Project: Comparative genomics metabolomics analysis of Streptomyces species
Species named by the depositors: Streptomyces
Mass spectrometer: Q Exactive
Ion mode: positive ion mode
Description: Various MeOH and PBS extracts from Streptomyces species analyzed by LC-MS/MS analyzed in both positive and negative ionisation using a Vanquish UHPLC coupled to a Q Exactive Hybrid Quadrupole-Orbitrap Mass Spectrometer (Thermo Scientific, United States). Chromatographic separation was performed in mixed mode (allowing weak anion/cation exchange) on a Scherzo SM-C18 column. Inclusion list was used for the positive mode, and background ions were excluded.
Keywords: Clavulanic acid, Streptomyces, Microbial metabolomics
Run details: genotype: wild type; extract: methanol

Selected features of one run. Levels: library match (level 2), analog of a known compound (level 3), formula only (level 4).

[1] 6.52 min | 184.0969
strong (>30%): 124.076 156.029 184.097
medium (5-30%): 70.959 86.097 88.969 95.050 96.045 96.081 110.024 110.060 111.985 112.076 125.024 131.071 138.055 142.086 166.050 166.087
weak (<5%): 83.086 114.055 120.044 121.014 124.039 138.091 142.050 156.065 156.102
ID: Ion formula C9H14NO3+; adduct and structure open.
Peaks: 86.097 = C5H12N+ (loss of C4H2O3); 95.050 = C6H7O+ (loss of C3H7NO2); 96.045 = C5H6NO+ (loss of C4H8O2); 96.081 = C6H10N+ (loss of C3H4O3); 110.024 = C5H4NO2+ (loss of C4H10O); 110.060 = C6H8NO+ (loss of C3H6O2); 112.076 = C6H10NO+ (loss of C3H4O2); 124.039 = C6H6NO2+ (loss of C3H8O); 124.076 = C7H10NO+ (loss of C2H4O2); 125.024 = C6H5O3+ (loss of C3H9N); 131.071 = C6H11O3+ (loss of C3H3N); 138.055 = C7H8NO2+ (loss of C2H6O); 142.086 = C7H12NO2+ (loss of C2H2O); 166.087 = C9H12NO2+ (loss of H2O); 184.097 = precursor

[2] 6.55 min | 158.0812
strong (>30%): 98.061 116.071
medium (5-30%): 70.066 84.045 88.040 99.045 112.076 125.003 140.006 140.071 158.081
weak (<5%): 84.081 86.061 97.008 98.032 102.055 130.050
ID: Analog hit: N-acetyl-dl-glutamic acid | CC(=O)NC(CCC(=O)O)C(=O)O | [M+H]+ | delta -31.9898 | -O2. Ion C7H12NO3+, neutral C7H11NO3. Suggests two oxygens fewer. Treat the relationship as a lead only.
Peaks: 70.066 = C4H8N+ (loss of C3H4O3); 84.045 = C4H6NO+ (loss of C3H6O2); 84.081 = C5H10N+ (loss of C2H2O3); 86.061 = C4H8NO+ (loss of C3H4O2); 88.040 = C3H6NO2+ (loss of C4H6O); 98.061 = C5H8NO+ (loss of C2H4O2); 102.055 = C4H8NO2+ (loss of C3H4O); 112.076 = C6H10NO+ (loss of CH2O2); 116.071 = C5H10NO2+ (loss of C2H2O); 130.050 = C5H8NO3+ (loss of C2H4); 140.071 = C7H10NO2+ (loss of H2O); 158.081 = precursor

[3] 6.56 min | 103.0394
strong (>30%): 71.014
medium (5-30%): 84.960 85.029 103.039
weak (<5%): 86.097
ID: Ion C4H7O3+, likely [M+H]+ of C4H6O3; structure open.
Ranked candidates for C4H6O3 [M+H]+: Methyl 3-oxopropanoate, COC(=O)CC=O 10%; Acetoacetic acid, CC(=O)CC(=O)O 3%; other 87%
Peaks: 71.014 = C3H3O2+ (loss of CH4O); 85.029 = C4H5O2+ (loss of H2O); 103.039 = precursor

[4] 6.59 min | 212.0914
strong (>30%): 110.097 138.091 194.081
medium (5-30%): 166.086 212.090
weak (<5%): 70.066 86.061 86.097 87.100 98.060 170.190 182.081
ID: Ion C10H14NO4+, likely [M+H]+ of C10H13NO4; structure open.
Peaks: 70.066 = C4H8N+; 110.097 = C7H12N+; 138.091 = C8H12NO+ (loss of C2H2O3); 166.086 = C9H12NO2+ (loss of CH2O2); 194.081 = C10H12NO3+ (loss of H2O); 212.090 = precursor

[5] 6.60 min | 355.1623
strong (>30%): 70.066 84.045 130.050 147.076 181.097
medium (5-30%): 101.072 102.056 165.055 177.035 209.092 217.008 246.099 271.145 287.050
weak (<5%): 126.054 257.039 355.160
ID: Ion C15H23N4O6+, likely [M+H]+ of C15H22N4O6; structure open.
Ranked candidates: Glu-Pro-Gln, NC(=O)CCC(NC(=O)C1CCCN1C(=O)C(N)CCC(=O)O)C(=O)O as [M+H-H2O]+ 19%; NC(=O)CCC(NC(=O)C1CCCN1C(=O)C1CCC(=O)N1)C(=O)O as [M+H]+ (in silico) 15%; other 66%
Peaks: 70.066 = C4H8N+; 84.045 = C4H6NO+; 101.072 = C4H9N2O+; 102.056 = C4H8NO2+; 130.050 = C5H8NO3+; 147.076 = C5H11N2O3+; 165.055 = C9H9O3+; 181.097 = C9H13N2O2+; 209.092 = C10H13N2O3+; 355.160 = precursor

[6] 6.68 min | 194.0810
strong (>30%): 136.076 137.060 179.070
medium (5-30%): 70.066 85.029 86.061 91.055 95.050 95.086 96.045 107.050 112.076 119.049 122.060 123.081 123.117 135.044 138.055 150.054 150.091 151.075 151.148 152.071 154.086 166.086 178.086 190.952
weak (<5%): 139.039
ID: Ion formula C10H12NO3+; adduct and structure open.
Ranked candidates for C10H13NO4 [M+H-H2O]+: N-[2-(3,4-dihydroxyphenyl)ethyl]-2-hydroxyacetamide, O=C(CO)NCCc1ccc(O)c(O)c1 30%; other 70%
Peaks: 70.066 = C4H8N+; 85.029 = C4H5O2+; 86.061 = C4H8NO+; 91.055 = C7H7+; 95.050 = C6H7O+ (loss of C4H5NO2); 95.086 = C7H11+ (loss of C3HNO3); 96.045 = C5H6NO+ (loss of C5H6O2); 107.050 = C7H7O+ (loss of C3H5NO2); 112.076 = C6H10NO+ (loss of C4H2O2); 119.049 = C8H7O+ (loss of C2H5NO2); 122.060 = C7H8NO+ (loss of C3H4O2); 123.081 = C8H11O+ (loss of C2HNO2); 135.044 = C8H7O2+ (loss of C2H5NO); 136.076 = C8H10NO+ (loss of C2H2O2); 137.060 = C8H9O2+ (loss of C2H3NO); 138.055 = C7H8NO2+ (loss of C3H4O); 139.039 = C7H7O3+ (loss of C3H5N); 150.091 = C9H12NO+ (loss of CO2); 151.075 = C9H11O2+ (loss of HNCO); 152.071 = C8H10NO2+ (loss of C2H2O); 166.086 = C9H12NO2+ (loss of CO)

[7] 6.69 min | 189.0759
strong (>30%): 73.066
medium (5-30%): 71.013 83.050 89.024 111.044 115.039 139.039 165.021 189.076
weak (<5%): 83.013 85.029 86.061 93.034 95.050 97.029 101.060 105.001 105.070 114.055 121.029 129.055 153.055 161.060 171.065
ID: Ion formula C8H13O5+; adduct and structure open.
Peaks: 71.013 = C3H3O2+; 73.066 = C4H9O+; 83.050 = C5H7O+; 89.024 = C3H5O3+; 111.044 = C6H7O2+ (loss of C2H6O3); 115.039 = C5H7O3+ (loss of C3H6O2); 139.039 = C7H7O3+ (loss of CH6O2); 189.076 = precursor

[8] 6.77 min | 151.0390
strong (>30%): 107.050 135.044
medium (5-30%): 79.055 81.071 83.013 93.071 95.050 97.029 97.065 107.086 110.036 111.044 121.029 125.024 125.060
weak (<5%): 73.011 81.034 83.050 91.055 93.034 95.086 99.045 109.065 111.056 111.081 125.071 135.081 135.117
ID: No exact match. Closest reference: 3,4-dihydroxyphenylglycol, OCC(O)c1ccc(O)c(O)c1 ([M+H-H2O]+ 153.0546), shifted by -2.0157 (-H2). Ion formula C8H7O3+. Treat the relationship as a lead only.
Peaks: 79.055 = C6H7+ (loss of C2O3); 81.034 = C5H5O+ (loss of C3H2O2); 93.034 = C6H5O+ (loss of C2H2O2); 95.050 = C6H7O+ (loss of C2O2); 107.050 = C7H7O+ (loss of CO2); 121.029 = C7H5O2+ (loss of CH2O)

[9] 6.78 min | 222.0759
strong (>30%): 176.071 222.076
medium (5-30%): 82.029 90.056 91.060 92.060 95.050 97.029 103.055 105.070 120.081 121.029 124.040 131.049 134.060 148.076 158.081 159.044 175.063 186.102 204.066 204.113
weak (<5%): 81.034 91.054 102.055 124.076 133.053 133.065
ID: Ion C11H12NO4+, likely [M+H]+ of C11H11NO4; structure open.
Peaks: 81.034 = C5H5O+; 82.029 = C4H4NO+; 90.056 = C3H8NO2+; 91.054 = C7H7+; 95.050 = C6H7O+; 97.029 = C5H5O2+; 102.055 = C4H8NO2+; 103.055 = C8H7+; 105.070 = C8H9+; 120.081 = C8H10N+; 121.029 = C7H5O2+; 124.040 = C6H6NO2+ (loss of C5H6O2); 124.076 = C7H10NO+ (loss of C4H2O3); 131.049 = C9H7O+ (loss of C2H5NO3); 133.065 = C9H9O+ (loss of C2H3NO3); 134.060 = C8H8NO+ (loss of C3H4O3); 148.076 = C9H10NO+ (loss of C2H2O3); 159.044 = C10H7O2+ (loss of CH5NO2); 175.063 = C10H9NO2+•; 176.071 = C10H10NO2+ (loss of CH2O2); 204.066 = C11H10NO3+ (loss of H2O); 222.076 = precursor

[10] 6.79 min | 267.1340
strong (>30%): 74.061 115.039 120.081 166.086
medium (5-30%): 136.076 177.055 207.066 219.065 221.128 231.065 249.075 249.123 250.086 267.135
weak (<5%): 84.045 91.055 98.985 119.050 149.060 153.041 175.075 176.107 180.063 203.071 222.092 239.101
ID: Formula C13H18N2O4, ion [M+H]+. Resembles H-Thr-Phe-OH (CC(O)C(N)C(=O)NC(Cc1ccccc1)C(=O)O) but not peak for peak; possibly an isomer.
Peaks: 74.061 = C3H8NO+; 84.045 = C4H6NO+; 91.055 = C7H7+; 120.081 = C8H10N+; 136.076 = C8H10NO+; 149.060 = C9H9O2+; 166.086 = C9H12NO2+; 176.107 = C11H14NO+ (loss of C2H5NO3); 221.128 = C12H17N2O2+ (loss of CH2O2); 249.123 = C13H17N2O3+ (loss of H2O); 267.135 = precursor

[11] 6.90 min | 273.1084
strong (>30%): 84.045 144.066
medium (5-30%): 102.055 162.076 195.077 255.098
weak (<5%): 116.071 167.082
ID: Ion formula C11H17N2O6+; adduct and structure open. Likely class: Carboxylic acids and derivatives.
Peaks: 84.045 = C4H6NO+; 102.055 = C4H8NO2+; 116.071 = C5H10NO2+; 144.066 = C6H10NO3+; 162.076 = C6H12NO4+; 195.077 = C9H11N2O3+ (loss of C2H6O3); 255.098 = C11H15N2O5+ (loss of H2O)

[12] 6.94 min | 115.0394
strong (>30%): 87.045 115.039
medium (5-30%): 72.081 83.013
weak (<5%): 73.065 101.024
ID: Ion formula C5H7O3+; adduct and structure open.
Peaks: 83.013 = C4H3O2+ (loss of CH4O); 87.045 = C4H7O2+ (loss of CO); 115.039 = precursor

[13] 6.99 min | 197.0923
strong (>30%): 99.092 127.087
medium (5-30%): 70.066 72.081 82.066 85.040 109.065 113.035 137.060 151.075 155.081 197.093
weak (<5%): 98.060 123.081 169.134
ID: Ion formula C9H13N2O3+; adduct and structure open.
Peaks: 70.066 = C4H8N+; 72.081 = C4H10N+; 82.066 = C5H8N+; 85.040 = C3H5N2O+; 99.092 = C5H11N2+ (loss of C4H2O3); 109.065 = C7H9O+ (loss of C2H4N2O2); 113.035 = C4H5N2O2+ (loss of C5H8O); 127.087 = C6H11N2O+ (loss of C3H2O2); 137.060 = C8H9O2+ (loss of CH4N2O); 155.081 = C7H11N2O2+ (loss of C2H2O); 197.093 = precursor

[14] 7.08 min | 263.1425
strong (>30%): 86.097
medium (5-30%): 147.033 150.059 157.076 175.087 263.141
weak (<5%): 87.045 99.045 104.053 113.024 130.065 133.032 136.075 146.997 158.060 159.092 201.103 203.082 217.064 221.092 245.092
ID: Ion C11H23N2O3S+, likely [M+H]+ of C11H22N2O3S; structure open. Likely class: Carboxylic acids and derivatives.
Peaks: 86.097 = C5H12N+; 130.065 = C9H8N+; 150.059 = C5H12NO2S+; 263.141 = precursor

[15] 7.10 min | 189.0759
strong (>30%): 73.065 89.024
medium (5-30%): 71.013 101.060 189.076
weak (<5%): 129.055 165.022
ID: Ion formula C8H13O5+; adduct and structure open.
Peaks: 71.013 = C3H3O2+; 73.065 = C4H9O+; 89.024 = C3H5O3+; 101.060 = C5H9O2+ (loss of C3H4O3); 189.076 = precursor

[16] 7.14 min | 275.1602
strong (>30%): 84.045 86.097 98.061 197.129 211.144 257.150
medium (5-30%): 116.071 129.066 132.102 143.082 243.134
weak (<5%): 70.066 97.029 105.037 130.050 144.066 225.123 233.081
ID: Ion C12H23N2O5+, likely [M+H]+ of C12H22N2O5; structure open. Likely class: Carboxylic acids and derivatives.
Peaks: 84.045 = C4H6NO+; 86.097 = C5H12N+; 98.061 = C5H8NO+; 116.071 = C5H10NO2+; 129.066 = C5H9N2O2+; 132.102 = C6H14NO2+; 143.082 = C6H11N2O2+; 144.066 = C6H10NO3+; 197.129 = C10H17N2O2+ (loss of C2H6O3); 211.144 = C11H19N2O2+ (loss of CH2O2 + H2O); 243.134 = C11H19N2O4+ (loss of CH4O); 257.150 = C12H21N2O4+ (loss of H2O)

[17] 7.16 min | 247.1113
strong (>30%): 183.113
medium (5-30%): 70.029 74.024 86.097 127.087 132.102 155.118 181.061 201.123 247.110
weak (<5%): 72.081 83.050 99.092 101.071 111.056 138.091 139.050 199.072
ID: Ion C10H19N2O3S+, likely [M+H]+ of C10H18N2O3S; structure open.
Peaks: 70.029 = C3H4NO+; 74.024 = C2H4NO2+; 86.097 = C5H12N+; 127.087 = C6H11N2O+; 132.102 = C6H14NO2+; 138.091 = C8H12NO+; 155.118 = C8H15N2O+ (loss of C2H4O2S); 183.113 = C9H15N2O2+ (loss of CH4OS); 201.123 = C9H17N2O3+ (loss of CH2S); 247.110 = precursor

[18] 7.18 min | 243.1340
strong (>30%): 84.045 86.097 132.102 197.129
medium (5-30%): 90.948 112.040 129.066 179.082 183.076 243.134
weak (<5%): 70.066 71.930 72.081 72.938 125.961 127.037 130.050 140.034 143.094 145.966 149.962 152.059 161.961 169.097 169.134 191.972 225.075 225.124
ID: Ion formula C11H19N2O4+; adduct and structure open. Likely class: Carboxylic acids and derivatives. Co-elutes with 16, which gives this ion as a fragment: possibly formed in the source.
Peaks: 70.066 = C4H8N+; 84.045 = C4H6NO+; 86.097 = C5H12N+; 112.040 = C5H6NO2+; 129.066 = C5H9N2O2+; 132.102 = C6H14NO2+; 140.034 = C6H6NO3+; 169.097 = C8H13N2O2+ (loss of C3H6O2); 179.082 = C9H11N2O2+ (loss of C2H8O2); 183.076 = C8H11N2O3+ (loss of C3H8O); 197.129 = C10H17N2O2+ (loss of CH2O2); 243.134 = precursor

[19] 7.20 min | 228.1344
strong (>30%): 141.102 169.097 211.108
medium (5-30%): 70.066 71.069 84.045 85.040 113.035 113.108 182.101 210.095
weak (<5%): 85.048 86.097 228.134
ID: Ion C10H18N3O3+, likely [M+H]+ of C10H17N3O3; structure open.
Ranked candidates for C10H17N3O3 [M+H]+: Cordycedipeptide A, CCC(C)C1NC(=O)C(CC(N)=O)NC1=O 39%; CC(C)CC1NC(=O)C(CC(N)=O)NC1=O 20%; other 41%
Peaks: 70.066 = C4H8N+; 84.045 = C4H6NO+; 85.040 = C3H5N2O+; 113.035 = C4H5N2O2+; 113.108 = C6H13N2+; 141.102 = C7H13N2O+ (loss of C3H5NO2); 169.097 = C8H13N2O2+ (loss of C2H5NO); 211.108 = C10H15N2O3+ (loss of NH3); 228.134 = precursor

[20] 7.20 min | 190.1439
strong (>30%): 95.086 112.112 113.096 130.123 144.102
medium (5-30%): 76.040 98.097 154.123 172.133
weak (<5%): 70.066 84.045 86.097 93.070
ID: Ion formula C9H20NO3+; adduct and structure open.
Peaks: 76.040 = C2H6NO2+; 95.086 = C7H11+ (loss of C2H9NO3); 98.097 = C6H12N+ (loss of C3H8O3); 112.112 = C7H14N+ (loss of C2H6O3); 113.096 = C7H13O+ (loss of C2H7NO2); 130.123 = C7H16NO+ (loss of C2H4O2); 144.102 = C7H14NO2+ (loss of C2H6O); 154.123 = C9H16NO+ (loss of 2 H2O); 172.133 = C9H18NO2+ (loss of H2O)
